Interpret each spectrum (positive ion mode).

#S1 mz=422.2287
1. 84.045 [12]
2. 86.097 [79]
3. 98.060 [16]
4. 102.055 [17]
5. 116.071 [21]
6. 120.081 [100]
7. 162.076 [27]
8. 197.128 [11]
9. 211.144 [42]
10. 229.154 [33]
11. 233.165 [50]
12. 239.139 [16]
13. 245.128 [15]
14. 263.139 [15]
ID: C21H32N3O6+; most likely C21H31N3O6 as [M+H]+. No structure assigned. Estimated probability 0.99. RT = 294 s.
Assigned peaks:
263.139 = C14H19N2O3+
245.128 = C14H17N2O2+
239.139 = C12H19N2O3+
233.165 = C14H21N2O+
229.154 = C11H21N2O3+
211.144 = C11H19N2O2+
197.128 = C10H17N2O2+
162.076 = C6H12NO4+
120.081 = C8H10N+
116.071 = C5H10NO2+
102.055 = C4H8NO2+
98.060 = C5H8NO+
86.097 = C5H12N+
84.045 = C4H6NO+

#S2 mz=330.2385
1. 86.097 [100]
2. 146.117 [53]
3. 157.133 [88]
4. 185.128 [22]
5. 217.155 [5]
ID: C16H32N3O4+; most likely C16H31N3O4 as [M+H]+. No structure assigned. Likely class: Polypeptides. Estimated probability 0.99. RT = 294 s.
Assigned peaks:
217.155 = C10H21N2O3+
185.128 = C9H17N2O2+
157.133 = C8H17N2O+
146.117 = C7H16NO2+
86.097 = C5H12N+

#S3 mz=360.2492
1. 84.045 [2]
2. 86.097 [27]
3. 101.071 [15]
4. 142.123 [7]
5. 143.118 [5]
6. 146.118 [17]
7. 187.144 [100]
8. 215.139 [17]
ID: C17H34N3O5+; most likely C17H33N3O5 as [M+H]+. No structure assigned. Likely class: Polypeptides. Estimated probability 1.00. RT = 294 s.
Assigned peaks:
215.139 = C10H19N2O3+
187.144 = C9H19N2O2+
146.118 = C7H16NO2+
143.118 = C7H15N2O+
142.123 = C8H16NO+
101.071 = C4H9N2O+
86.097 = C5H12N+

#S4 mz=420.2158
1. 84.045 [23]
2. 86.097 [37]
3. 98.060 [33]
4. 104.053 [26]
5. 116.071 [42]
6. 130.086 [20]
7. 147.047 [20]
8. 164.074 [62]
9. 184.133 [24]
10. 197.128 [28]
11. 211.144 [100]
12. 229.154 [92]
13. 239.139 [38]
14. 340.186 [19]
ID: C18H34N3O6S+; most likely C18H33N3O6S as [M+H]+. No structure assigned. Estimated probability 0.93. RT = 295 s.
Assigned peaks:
340.186 = C16H26N3O5+ (C2H8OS lost)
239.139 = C12H19N2O3+
229.154 = C11H21N2O3+
211.144 = C11H19N2O2+
197.128 = C10H17N2O2+
184.133 = C10H18NO2+
164.074 = C6H14NO2S+
147.047 = C6H11O2S+
130.086 = C6H12NO2+
116.071 = C5H10NO2+
104.053 = C4H10NS+
98.060 = C5H8NO+
86.097 = C5H12N+
84.045 = C4H6NO+

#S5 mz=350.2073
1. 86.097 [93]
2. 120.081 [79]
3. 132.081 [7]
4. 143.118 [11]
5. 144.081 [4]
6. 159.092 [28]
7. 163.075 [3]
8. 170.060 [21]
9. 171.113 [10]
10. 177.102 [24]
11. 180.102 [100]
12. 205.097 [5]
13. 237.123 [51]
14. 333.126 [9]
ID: C18H28N3O4+; most likely C18H27N3O4 as [M+H]+. No structure assigned. Estimated probability 0.99. RT = 297 s.
Assigned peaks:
237.123 = C12H17N2O3+
205.097 = C11H13N2O2+
180.102 = C10H14NO2+
177.102 = C10H13N2O+
171.113 = C8H15N2O2+
170.060 = C11H8NO+
159.092 = C10H11N2+
144.081 = C10H10N+
143.118 = C7H15N2O+
132.081 = C9H10N+
120.081 = C8H10N+
86.097 = C5H12N+

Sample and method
Source given for the study: environmental samples
Instrument: Q Exactive
Sample: material: seawater dissolved organic matter; extract: PPL solid-phase extraction
Data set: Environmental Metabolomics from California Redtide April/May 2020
